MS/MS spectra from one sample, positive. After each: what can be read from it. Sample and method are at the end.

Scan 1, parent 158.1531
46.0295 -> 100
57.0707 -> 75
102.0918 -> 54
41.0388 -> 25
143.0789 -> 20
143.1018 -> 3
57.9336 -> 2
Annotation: Main product ions: 102.0918 C5H12NO+, 57.0707 C4H9+, 46.0295 CH4NO+, 41.0388 C3H5+. C9H20NO+; most likely C9H19NO as [M+H]+. No structure assigned. Likely class: Carboxylic acids and derivatives. (p = 0.99). Eluted at 55.0 min.

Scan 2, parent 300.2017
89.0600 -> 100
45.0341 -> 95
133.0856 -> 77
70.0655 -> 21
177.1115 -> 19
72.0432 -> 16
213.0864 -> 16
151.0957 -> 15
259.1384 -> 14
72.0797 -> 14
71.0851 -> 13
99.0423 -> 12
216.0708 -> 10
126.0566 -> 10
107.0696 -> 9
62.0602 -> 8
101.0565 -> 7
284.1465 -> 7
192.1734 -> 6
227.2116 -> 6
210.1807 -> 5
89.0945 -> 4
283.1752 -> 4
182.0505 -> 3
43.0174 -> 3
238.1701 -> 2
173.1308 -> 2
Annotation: Composition C12H30NO7+; not identified further. (p = 0.91). Eluted at 56.9 min.

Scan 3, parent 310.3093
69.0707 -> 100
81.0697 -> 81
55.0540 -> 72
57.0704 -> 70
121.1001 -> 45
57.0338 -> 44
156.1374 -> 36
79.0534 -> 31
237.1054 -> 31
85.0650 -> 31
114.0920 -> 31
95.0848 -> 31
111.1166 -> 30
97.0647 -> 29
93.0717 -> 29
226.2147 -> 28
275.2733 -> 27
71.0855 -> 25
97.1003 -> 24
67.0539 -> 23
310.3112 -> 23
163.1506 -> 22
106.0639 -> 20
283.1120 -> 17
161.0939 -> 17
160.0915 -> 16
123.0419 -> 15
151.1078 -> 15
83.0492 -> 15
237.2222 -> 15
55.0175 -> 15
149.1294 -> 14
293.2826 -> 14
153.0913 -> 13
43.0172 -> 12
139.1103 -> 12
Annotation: Fragment formulas: 81.0697 C6H9+, 69.0707 C5H9+, 57.0704 C4H9+, 55.0540 C4H7+. Ion formula probably C20H40NO+. (p = 0.85). Eluted at 57.8 min.

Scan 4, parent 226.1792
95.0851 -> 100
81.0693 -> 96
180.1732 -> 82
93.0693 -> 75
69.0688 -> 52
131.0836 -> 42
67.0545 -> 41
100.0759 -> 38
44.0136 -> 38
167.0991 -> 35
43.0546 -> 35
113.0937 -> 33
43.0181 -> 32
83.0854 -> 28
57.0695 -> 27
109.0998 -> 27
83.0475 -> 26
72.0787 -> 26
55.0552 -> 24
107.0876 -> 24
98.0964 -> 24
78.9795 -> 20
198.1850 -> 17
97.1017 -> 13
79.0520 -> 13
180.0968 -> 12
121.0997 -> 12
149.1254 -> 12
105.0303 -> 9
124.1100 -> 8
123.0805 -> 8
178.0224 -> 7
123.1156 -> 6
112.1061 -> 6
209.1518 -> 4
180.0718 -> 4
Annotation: C13H24NO2+; most likely C13H23NO2 as [M+H]+. No structure assigned. (p = 0.82). Eluted at 55.0 min.
Candidates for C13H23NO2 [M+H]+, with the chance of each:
- 6% O=C1CCCCCCCCCCCNC1=O (in silico)
- 5% azacyclotetradecane-2,14-dione, O=C1CCCCCCCCCCCC(=O)N1
- 4% azacyclotetradecane-2,7-dione, O=C1CCCCCCCNC(=O)CCCC1
- 85% something else

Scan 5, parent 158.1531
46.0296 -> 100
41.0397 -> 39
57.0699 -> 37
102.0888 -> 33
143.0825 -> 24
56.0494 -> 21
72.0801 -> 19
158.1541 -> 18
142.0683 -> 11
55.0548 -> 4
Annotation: C9H20NO+; most likely C9H19NO as [M+H]+. No structure assigned. Likely class: Carboxylic acids and derivatives. (p = 0.95). Eluted at 55.4 min.

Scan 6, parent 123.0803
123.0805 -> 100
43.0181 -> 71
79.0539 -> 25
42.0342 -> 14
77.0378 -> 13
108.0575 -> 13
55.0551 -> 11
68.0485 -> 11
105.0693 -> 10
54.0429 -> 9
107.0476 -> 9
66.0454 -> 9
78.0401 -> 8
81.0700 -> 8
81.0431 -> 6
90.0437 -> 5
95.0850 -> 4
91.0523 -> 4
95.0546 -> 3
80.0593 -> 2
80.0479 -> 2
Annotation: Composition C8H11O+; not identified further. (p = 1.00). Eluted at 55.3 min.

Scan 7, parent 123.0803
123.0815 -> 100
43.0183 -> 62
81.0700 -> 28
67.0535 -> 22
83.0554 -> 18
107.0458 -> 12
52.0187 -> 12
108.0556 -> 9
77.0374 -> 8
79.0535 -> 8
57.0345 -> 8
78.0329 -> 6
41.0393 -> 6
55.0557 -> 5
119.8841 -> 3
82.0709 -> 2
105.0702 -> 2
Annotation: Composition C8H11O+; not identified further. Possibly formed in the source. (p = 1.00). Eluted at 55.8 min.

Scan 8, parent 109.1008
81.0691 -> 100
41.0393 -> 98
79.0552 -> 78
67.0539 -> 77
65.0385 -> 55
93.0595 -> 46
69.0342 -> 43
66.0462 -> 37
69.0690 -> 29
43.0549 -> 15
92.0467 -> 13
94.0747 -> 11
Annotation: Composition C8H13+; not identified further. (p = 0.99). Eluted at 55.3 min.

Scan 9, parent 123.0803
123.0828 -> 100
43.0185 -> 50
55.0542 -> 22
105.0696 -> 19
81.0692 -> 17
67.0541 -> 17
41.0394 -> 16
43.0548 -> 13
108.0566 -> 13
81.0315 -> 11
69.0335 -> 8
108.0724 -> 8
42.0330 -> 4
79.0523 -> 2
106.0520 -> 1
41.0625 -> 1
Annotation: No confident match or formula. Eluted at 54.6 min.

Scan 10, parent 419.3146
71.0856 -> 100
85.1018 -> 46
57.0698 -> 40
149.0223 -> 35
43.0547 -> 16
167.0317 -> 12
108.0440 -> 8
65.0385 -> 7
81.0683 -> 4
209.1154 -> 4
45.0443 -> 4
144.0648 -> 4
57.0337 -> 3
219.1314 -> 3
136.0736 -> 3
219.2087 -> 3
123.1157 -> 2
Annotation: C26H43O4+; most likely C26H42O4 as [M+H]+. No structure assigned. Likely class: Benzene and substituted derivatives. (p = 0.95). Eluted at 55.5 min.
Candidates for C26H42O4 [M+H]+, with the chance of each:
- 30% Diisononyl phthalate, CC(C)CCCCCCOC(=O)c1ccccc1C(=O)OCCCCCCC(C)C
- 8% Bis(3,5,5-trimethylhexyl) phthalate, CC(CCOC(=O)c1ccccc1C(=O)OCCC(C)CC(C)(C)C)CC(C)(C)C
- 62% something else

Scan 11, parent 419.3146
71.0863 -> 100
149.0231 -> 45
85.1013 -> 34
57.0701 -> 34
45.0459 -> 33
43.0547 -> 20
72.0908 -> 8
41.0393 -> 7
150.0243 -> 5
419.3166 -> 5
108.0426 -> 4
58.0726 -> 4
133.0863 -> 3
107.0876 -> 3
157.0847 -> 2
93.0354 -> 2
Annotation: C26H43O4+; most likely C26H42O4 as [M+H]+. No structure assigned. Likely class: Benzene and substituted derivatives. (p = 0.96). Eluted at 56.1 min.
Candidates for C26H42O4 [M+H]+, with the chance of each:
- 30% Diisononyl phthalate, CC(C)CCCCCCOC(=O)c1ccccc1C(=O)OCCCCCCC(C)C
- 8% Bis(3,5,5-trimethylhexyl) phthalate, CC(CCOC(=O)c1ccccc1C(=O)OCCC(C)CC(C)(C)C)CC(C)(C)C
- 62% something else

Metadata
Source: Homo sapiens
Instrument: 6545 Q-TOF LC/MS
Title: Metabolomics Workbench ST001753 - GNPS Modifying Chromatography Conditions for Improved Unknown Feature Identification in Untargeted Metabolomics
Tags: GNPS
